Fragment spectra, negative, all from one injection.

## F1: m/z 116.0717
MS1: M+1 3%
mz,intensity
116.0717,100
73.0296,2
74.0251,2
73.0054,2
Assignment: Composition C5H10NO2-; not identified further. Retention 12.2 min. CE 40.

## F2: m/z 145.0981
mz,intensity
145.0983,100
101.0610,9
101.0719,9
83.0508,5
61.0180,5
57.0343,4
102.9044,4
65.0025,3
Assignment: C6H13N2O2-; most likely C6H14N2O2 as [M-H]-. No structure assigned. Class: Carboxylic acids and derivatives. Retention 12.4 min. CE 40.

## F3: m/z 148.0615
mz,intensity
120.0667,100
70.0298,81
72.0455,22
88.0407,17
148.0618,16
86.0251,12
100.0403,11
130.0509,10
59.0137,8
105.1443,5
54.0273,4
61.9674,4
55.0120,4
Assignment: Composition C5H10NO4-; not identified further. Retention 12.0 min. CE 40.

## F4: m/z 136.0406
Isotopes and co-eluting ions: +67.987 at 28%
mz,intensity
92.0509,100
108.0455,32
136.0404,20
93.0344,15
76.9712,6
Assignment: C7H6NO2-; most likely C7H7NO2 as [M-H]-. No structure assigned. Retention 12.6 min. CE 40.
Candidates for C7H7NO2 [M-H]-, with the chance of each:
- 2-Aminobenzoic acid, Nc1ccccc1C(=O)O 0.05
- N-hydroxy-N-phenylformamide, O=CN(O)c1ccccc1 0.03
- 4-aminobenzoic acid, Nc1ccc(C(=O)O)cc1 0.03
- none of these 0.89

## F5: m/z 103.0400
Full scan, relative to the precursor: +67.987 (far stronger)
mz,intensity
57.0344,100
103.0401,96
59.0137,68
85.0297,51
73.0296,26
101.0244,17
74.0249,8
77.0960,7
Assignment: Composition C4H7O3-; not identified further. Retention 12.3 min. CE 40.

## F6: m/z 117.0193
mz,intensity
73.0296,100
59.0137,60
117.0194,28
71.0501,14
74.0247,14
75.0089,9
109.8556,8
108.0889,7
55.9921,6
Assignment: Composition C4H5O4-; not identified further. Retention 11.9 min. CE 40.

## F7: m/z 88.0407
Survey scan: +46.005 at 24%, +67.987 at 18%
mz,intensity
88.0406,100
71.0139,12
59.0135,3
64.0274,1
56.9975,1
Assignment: Composition C3H6NO2-; not identified further. Retention 11.9 min. CE 40.

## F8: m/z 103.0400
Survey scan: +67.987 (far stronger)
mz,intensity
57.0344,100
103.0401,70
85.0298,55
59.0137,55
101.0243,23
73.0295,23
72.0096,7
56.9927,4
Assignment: Composition C4H7O3-; not identified further. Retention 12.6 min. CE 40.

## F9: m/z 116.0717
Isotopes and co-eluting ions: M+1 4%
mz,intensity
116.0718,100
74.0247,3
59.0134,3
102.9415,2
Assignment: Composition C5H10NO2-; not identified further. Retention 12.0 min. CE 40.

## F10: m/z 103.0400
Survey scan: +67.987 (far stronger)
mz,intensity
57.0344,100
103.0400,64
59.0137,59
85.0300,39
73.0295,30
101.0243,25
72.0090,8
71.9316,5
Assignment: Composition C4H7O3-; not identified further. Retention 12.4 min. CE 40.

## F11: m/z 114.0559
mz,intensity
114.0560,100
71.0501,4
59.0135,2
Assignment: C5H8NO2-; most likely C5H9NO2 as [M-H]-. No structure assigned. Retention 12.1 min. CE 40.

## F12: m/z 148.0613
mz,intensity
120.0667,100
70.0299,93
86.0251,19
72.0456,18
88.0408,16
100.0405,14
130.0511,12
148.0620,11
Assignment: Composition C5H10NO4-; not identified further. Retention 12.8 min. CE 40.

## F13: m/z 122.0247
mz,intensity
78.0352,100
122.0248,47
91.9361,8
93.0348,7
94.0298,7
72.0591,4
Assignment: C6H4NO2-; most likely C6H5NO2 as [M-H]-. No structure assigned. Class: Pyridines and derivatives. Retention 12.8 min. CE 40.
Candidates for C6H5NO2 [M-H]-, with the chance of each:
- nicotinic acid, O=C(O)c1cccnc1 0.18
- Isonicotinic acid, O=C(O)c1ccncc1 0.06
- 3,4-didehydro-1,2-dihydropyridine-6-carboxylic acid, O=C(O)C1=CC#CCN1 0.04
- none of these 0.72

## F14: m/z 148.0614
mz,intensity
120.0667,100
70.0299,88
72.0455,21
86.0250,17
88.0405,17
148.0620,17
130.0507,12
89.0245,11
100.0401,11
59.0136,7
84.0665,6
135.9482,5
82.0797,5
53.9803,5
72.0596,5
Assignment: Composition C5H10NO4-; not identified further. Retention 12.2 min. CE 40.

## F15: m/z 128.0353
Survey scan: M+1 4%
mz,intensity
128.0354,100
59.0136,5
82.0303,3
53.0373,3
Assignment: Composition C5H6NO3-; not identified further. Retention 12.6 min. CE 40.

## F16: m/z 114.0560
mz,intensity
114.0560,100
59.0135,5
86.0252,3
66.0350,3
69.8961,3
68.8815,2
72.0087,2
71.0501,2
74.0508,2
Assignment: C5H8NO2-; most likely C5H9NO2 as [M-H]-. No structure assigned. Retention 12.3 min. CE 40.

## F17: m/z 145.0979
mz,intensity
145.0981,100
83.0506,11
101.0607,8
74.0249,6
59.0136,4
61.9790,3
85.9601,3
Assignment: C6H13N2O2-; most likely C6H14N2O2 as [M-H]-. No structure assigned. Class: Carboxylic acids and derivatives. Retention 12.0 min. CE 40.

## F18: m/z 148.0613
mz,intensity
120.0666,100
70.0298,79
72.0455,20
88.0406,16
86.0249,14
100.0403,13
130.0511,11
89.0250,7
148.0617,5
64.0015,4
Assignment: Composition C5H10NO4-; not identified further. Retention 12.4 min. CE 40.

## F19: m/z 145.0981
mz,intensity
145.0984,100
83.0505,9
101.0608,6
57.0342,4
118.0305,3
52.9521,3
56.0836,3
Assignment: C6H13N2O2-; most likely C6H14N2O2 as [M-H]-. No structure assigned. Retention 12.2 min. CE 40.

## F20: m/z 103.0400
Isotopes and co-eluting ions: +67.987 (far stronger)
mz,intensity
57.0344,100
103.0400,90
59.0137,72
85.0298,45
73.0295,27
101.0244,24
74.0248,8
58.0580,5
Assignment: Composition C4H7O3-; not identified further. Retention 12.1 min. CE 40.

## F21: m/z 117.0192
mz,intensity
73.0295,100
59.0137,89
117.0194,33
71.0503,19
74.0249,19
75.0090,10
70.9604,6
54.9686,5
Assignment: Composition C4H5O4-; not identified further. Retention 12.1 min. CE 40.

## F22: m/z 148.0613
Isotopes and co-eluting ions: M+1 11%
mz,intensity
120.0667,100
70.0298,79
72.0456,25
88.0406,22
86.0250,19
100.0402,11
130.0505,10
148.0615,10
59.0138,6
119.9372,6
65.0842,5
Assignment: Composition C5H10NO4-; not identified further. Retention 12.6 min. CE 40.

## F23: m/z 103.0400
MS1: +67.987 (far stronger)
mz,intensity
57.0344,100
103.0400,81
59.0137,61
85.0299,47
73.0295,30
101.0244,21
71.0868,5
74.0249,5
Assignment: Composition C4H7O3-; not identified further. Retention 11.9 min. CE 40.

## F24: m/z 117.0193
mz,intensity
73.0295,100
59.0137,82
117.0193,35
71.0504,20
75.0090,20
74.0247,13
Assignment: Composition C4H5O4-; not identified further. Retention 12.5 min. CE 40.

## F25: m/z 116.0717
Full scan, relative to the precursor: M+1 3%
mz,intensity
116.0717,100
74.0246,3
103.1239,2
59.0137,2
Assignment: Composition C5H10NO2-; not identified further. Retention 12.4 min. CE 40.

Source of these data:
Sample origin: Mus musculus
MS platform: Thermo Q Exactive Orbitrap
Extract: 80% methanol
Material: T cells
Run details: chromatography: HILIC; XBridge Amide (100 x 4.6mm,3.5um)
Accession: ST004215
